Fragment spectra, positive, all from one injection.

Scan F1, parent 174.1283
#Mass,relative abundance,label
56.0504,21,
57.0709,38,
72.0495,20,
91.0554,24,
104.0441,23,
118.0657,127,C8H8N+ (loss of C4H8)
128.0717,24,
132.0814,241,C9H10N+ (loss of C3H6)
144.0810,49,C10H10N+ (loss of C2H6)
145.0892,67,C10H11N+•
159.1048,74,C11H13N+•
174.1283,999,C12H16N+ (precursor)
Result: C12H15N, seen as [M+H]+. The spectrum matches 2,2,4-Trimethyl-1,2-dihydroquinoline, CC1=CC(C)(C)Nc2ccccc21 (MSI level 2). Regioisomers cannot be ruled out by MS2. Compound class: Quinolines and derivatives. It comes off at 437 s.

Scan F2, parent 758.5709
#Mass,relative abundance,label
60.0818,250,C3H10N+
71.0740,71,
86.0973,637,C5H12N+
98.9850,39,
104.1077,37,
125.0003,277,C2H6O4P+
148.8700,32,
184.0740,999,C5H15NO4P+
390.9082,32,
497.0813,31,
758.5671,199,C42H81NO8P+ (precursor)
Result: [M+H]+ of PC 34:2, C42H80NO8P (rule-based lipid annotation). It comes off at 438 s.

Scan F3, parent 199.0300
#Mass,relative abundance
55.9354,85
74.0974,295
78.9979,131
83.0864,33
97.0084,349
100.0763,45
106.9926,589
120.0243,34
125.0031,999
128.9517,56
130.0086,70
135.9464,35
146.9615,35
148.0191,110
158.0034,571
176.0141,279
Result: No annotation. It comes off at 438 s.

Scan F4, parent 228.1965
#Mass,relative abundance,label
55.0552,527,C4H7+
55.9353,155,
57.0709,87,C4H9+
67.0552,673,C5H7+
69.0709,328,C5H9+
71.0501,81,C4H7O+
81.0708,639,C6H9+
83.0864,464,C6H11+
91.0550,78,C7H7+
93.0708,109,C7H9+
95.0864,999,C7H11+
97.0658,76,C6H9O+
97.1020,227,C7H13+
109.1019,478,C8H13+
119.0863,88,C9H11+
133.1017,149,C10H13+ (loss of C3H13NO2)
147.1175,79,C11H15+ (loss of C2H11NO2)
163.9411,93,
175.1487,377,C13H19+ (loss of 2 H2O + NH3)
186.9574,81,
193.1593,191,C13H21O+ (loss of H2O + NH3)
228.1971,130,C13H26NO2+ (precursor)
Result: Composition C13H26NO2+; not identified further. Confidence 1.00. It comes off at 438 s.

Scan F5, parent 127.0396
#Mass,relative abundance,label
53.0395,112,C4H5+ (loss of C2H2O3)
55.0189,249,C3H3O+ (loss of C3H4O2)
57.0345,215,C3H5O+ (loss of C3H2O2)
63.9791,30,
65.8993,31,
71.0501,137,C4H7O+ (loss of C2O2)
81.0343,56,C5H5O+ (loss of CH2O2)
99.0445,54,C5H7O2+ (loss of CO)
127.0396,999,C6H7O3+ (precursor)
Result: Composition C6H7O3+; not identified further. Class: Pyrans. Confidence 1.00. It comes off at 438 s.

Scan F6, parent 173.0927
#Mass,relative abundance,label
56.0505,337,C3H6N+
58.0662,999,C3H8N+
66.9612,53,
67.9133,188,
70.0663,61,C4H8N+
72.0818,65,C4H10N+
86.0975,292,C5H12N+ (loss of C2HNO3)
90.9040,114,
93.0375,69,
99.0926,132,C5H11N2+ (loss of C2H2O3)
102.0558,494,C4H8NO2+ (loss of C3H5NO)
109.0656,61,
122.0198,65,
131.9306,139,
145.0975,980,C6H13N2O2+ (loss of CO)
149.9409,109,
173.0932,269,C7H13N2O3+ (precursor)
Result: Composition C7H13N2O3+; not identified further. Class: Carboxylic acids and derivatives. Confidence 0.99. It comes off at 441 s.

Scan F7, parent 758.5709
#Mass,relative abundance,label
60.0818,236,C3H10N+
71.0739,90,
86.0973,710,C5H12N+
125.0003,271,C2H6O4P+
184.0738,999,C5H15NO4P+
758.5692,163,C42H81NO8P+ (precursor)
Result: phosphatidylcholine; PC 34:2; C42H80NO8P; [M+H]+. It comes off at 444 s.

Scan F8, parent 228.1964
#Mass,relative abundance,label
55.0553,644,C4H7+
55.9354,276,
57.0709,100,C4H9+
67.0552,651,C5H7+
69.0707,286,C5H9+
81.0708,646,C6H9+
83.0865,423,C6H11+
93.0706,114,C7H9+
95.0863,999,C7H11+
97.1018,218,C7H13+
109.1019,467,C8H13+
111.0812,81,C7H11O+
119.0861,81,C9H11+
128.9515,97,
133.1016,124,C10H13+ (loss of C3H13NO2)
147.1169,75,C11H15+ (loss of C2H11NO2)
163.9408,174,
175.1486,290,C13H19+ (loss of 2 H2O + NH3)
186.9570,120,
193.1592,204,C13H21O+ (loss of H2O + NH3)
211.1704,86,C13H23O2+ (loss of NH3)
228.1963,138,C13H26NO2+ (precursor)
Result: Composition C13H26NO2+; not identified further. Confidence 1.00. It comes off at 444 s.

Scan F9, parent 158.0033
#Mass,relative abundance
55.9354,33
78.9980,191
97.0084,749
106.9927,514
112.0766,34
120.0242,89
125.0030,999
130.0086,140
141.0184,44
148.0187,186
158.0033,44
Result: Unknown. It comes off at 445 s.

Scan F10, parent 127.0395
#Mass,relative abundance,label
53.0396,86,C4H5+ (loss of C2H2O3)
55.0188,268,C3H3O+ (loss of C3H4O2)
57.0345,213,C3H5O+ (loss of C3H2O2)
71.0500,123,C4H7O+ (loss of C2O2)
81.0708,36,
99.8575,38,
100.9844,36,
109.0486,33,
127.0395,999,C6H7O3+ (precursor)
Result: Composition C6H7O3+; not identified further. Class: Pyrans. Confidence 1.00. It comes off at 445 s.

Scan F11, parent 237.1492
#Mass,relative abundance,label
51.9407,53,
55.0190,84,C3H3O+
55.0552,136,C4H7+
79.0550,93,C6H7+
87.0449,95,C4H7O2+
91.0551,79,C7H7+
93.0707,92,C7H9+
95.0494,59,C6H7O+
107.0499,999,C7H7O+
107.0861,137,C8H11+
121.0652,408,C8H9O+
135.0811,70,C9H11O+
167.0711,559,C9H11O3+ (loss of C5H10)
172.9783,123,
186.0950,56,
202.0231,50,
219.1384,91,C14H19O2+ (loss of H2O)
237.1495,251,C14H21O3+ (precursor)
Result: Composition C14H21O3+; not identified further. Confidence 1.00. It comes off at 449 s.

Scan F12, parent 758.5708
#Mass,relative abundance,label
56.0505,38,
60.0818,184,C3H10N+
71.0739,85,
86.0973,661,C5H12N+
98.9851,55,H4O4P+
104.1081,32,
125.0004,271,C2H6O4P+
184.0740,999,C5H15NO4P+
758.5712,210,C42H81NO8P+ (precursor)
Result: Level 3: PC 34:2 | C42H80NO8P | [M+H]+. Only the total of carbons and double bonds is known. It comes off at 450 s.

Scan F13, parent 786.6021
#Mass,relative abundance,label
60.0818,220,C3H10N+
71.0738,64,
86.0973,582,C5H12N+
98.9854,34,
125.0003,234,C2H6O4P+
143.1447,32,
179.8304,30,
184.0741,999,C5H15NO4P+
494.0449,32,
786.6023,185,C44H85NO8P+ (precursor)
Result: Fragments are those of a phosphatidylcholine. Mass fits PC 36:2, C44H84NO8P, as [M+H]+. It comes off at 451 s.

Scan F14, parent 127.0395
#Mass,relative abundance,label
53.0395,116,C4H5+ (loss of C2H2O3)
55.0189,241,C3H3O+ (loss of C3H4O2)
55.0554,30,C4H7+ (loss of C2O3)
57.0345,201,C3H5O+ (loss of C3H2O2)
71.0501,131,C4H7O+ (loss of C2O2)
81.0342,57,C5H5O+ (loss of CH2O2)
127.0395,999,C6H7O3+ (precursor)
Result: Composition C6H7O3+; not identified further. Class: Pyrans. Confidence 1.00. It comes off at 451 s.

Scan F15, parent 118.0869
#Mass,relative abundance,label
55.0553,141,C4H7+ (loss of CH5NO2)
72.0817,999,C4H10N+ (loss of CH2O2)
118.0870,133,C5H12NO2+ (precursor)
Result: Composition C5H12NO2+; not identified further. Class: Carboxylic acids and derivatives. Confidence 1.00. It comes off at 453 s.

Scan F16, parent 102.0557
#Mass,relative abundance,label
56.0505,182,C3H6N+ (loss of CH2O2)
56.9658,51,
57.0345,161,C3H5O+ (loss of CH3NO)
57.0709,40,
58.0661,58,C3H8N+ (loss of CO2)
60.0454,156,C2H6NO+ (loss of C2H2O)
61.0294,102,C2H5O2+ (loss of C2H3N)
61.0406,232,
74.0610,212,C3H8NO+ (loss of CO)
74.0973,42,
84.0455,67,C4H6NO+ (loss of H2O)
85.0293,999,C4H5O2+ (loss of NH3)
102.0557,198,C4H8NO2+ (precursor)
Result: Composition C4H8NO2+; not identified further. Confidence 0.92. It comes off at 456 s.

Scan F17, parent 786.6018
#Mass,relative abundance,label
60.0818,218,C3H10N+
71.0740,76,
86.0973,605,C5H12N+
98.9850,42,H4O4P+
125.0004,223,C2H6O4P+
184.0740,999,C5H15NO4P+
786.6005,130,C44H85NO8P+ (precursor)
Result: phosphatidylcholine; PC 36:2; C44H84NO8P; [M+H]+. Only the total of carbons and double bonds is known. It comes off at 457 s.

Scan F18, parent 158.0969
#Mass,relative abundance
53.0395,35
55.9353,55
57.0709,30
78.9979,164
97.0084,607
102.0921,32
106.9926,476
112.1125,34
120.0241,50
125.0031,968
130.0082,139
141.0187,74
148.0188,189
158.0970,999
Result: Not annotated. It comes off at 457 s.

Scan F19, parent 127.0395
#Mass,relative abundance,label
53.0395,90,C4H5+ (loss of C2H2O3)
55.0188,270,C3H3O+ (loss of C3H4O2)
57.0344,221,C3H5O+ (loss of C3H2O2)
66.9204,39,
71.0501,217,C4H7O+ (loss of C2O2)
124.1099,40,
127.0395,999,C6H7O3+ (precursor)
Result: Composition C6H7O3+; not identified further. Class: Pyrans. Confidence 1.00. It comes off at 458 s.

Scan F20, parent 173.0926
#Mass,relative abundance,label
55.9886,59,
56.0505,242,C3H6N+
58.0661,823,C3H8N+
59.9720,57,
69.0278,95,
86.0974,457,C5H12N+ (loss of C2HNO3)
90.9040,259,
99.0925,97,C5H11N2+ (loss of C2H2O3)
102.0557,540,C4H8NO2+ (loss of C3H5NO)
114.0547,73,
131.9300,89,
132.0807,67,
145.0977,999,C6H13N2O2+ (loss of CO)
149.9413,169,
150.0150,97,
173.0932,170,C7H13N2O3+ (precursor)
Result: Composition C7H13N2O3+; not identified further. Class: Carboxylic acids and derivatives. Confidence 0.99. It comes off at 461 s.

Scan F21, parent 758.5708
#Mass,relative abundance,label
60.0818,235,C3H10N+
71.0739,59,
86.0973,648,C5H12N+
98.9851,74,H4O4P+
104.1078,37,
125.0004,290,C2H6O4P+
184.0740,999,C5H15NO4P+
758.5731,228,C42H81NO8P+ (precursor)
Result: phosphatidylcholine; PC 34:2; C42H80NO8P; [M+H]+. Only the total of carbons and double bonds is known. It comes off at 463 s.

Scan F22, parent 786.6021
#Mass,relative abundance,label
60.0818,228,C3H10N+
71.0740,63,
86.0973,687,C5H12N+
98.9851,35,
104.1078,36,
125.0005,332,C2H6O4P+
184.0740,999,C5H15NO4P+
786.5997,146,C44H85NO8P+ (precursor)
Result: Fragments are those of a phosphatidylcholine. Mass fits PC 36:2, C44H84NO8P, as [M+H]+. It comes off at 463 s.

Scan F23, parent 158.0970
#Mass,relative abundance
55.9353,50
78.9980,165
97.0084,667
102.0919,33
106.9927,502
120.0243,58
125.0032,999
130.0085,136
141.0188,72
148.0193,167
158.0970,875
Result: No confident match or formula. It comes off at 464 s.

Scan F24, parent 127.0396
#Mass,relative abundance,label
52.0164,30,
53.0395,94,C4H5+ (loss of C2H2O3)
55.0189,175,C3H3O+ (loss of C3H4O2)
57.0346,232,C3H5O+ (loss of C3H2O2)
71.0501,143,C4H7O+ (loss of C2O2)
99.0447,45,C5H7O2+ (loss of CO)
127.0395,999,C6H7O3+ (precursor)
Result: Composition C6H7O3+; not identified further. Class: Pyrans. Confidence 1.00. It comes off at 464 s.

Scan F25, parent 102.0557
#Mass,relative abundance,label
56.0505,167,C3H6N+ (loss of CH2O2)
57.0346,151,C3H5O+ (loss of CH3NO)
58.0661,43,C3H8N+ (loss of CO2)
60.0454,134,C2H6NO+ (loss of C2H2O)
61.0294,100,C2H5O2+ (loss of C2H3N)
61.0406,186,
74.0609,174,C3H8NO+ (loss of CO)
74.0974,35,
84.0454,101,C4H6NO+ (loss of H2O)
85.0293,999,C4H5O2+ (loss of NH3)
102.0558,158,C4H8NO2+ (precursor)
Result: Composition C4H8NO2+; not identified further. Confidence 0.92. It comes off at 465 s.

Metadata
Source: Mus musculus domesticus
Acquired on: Q Exactive
Sample metadata: material: serum
Title: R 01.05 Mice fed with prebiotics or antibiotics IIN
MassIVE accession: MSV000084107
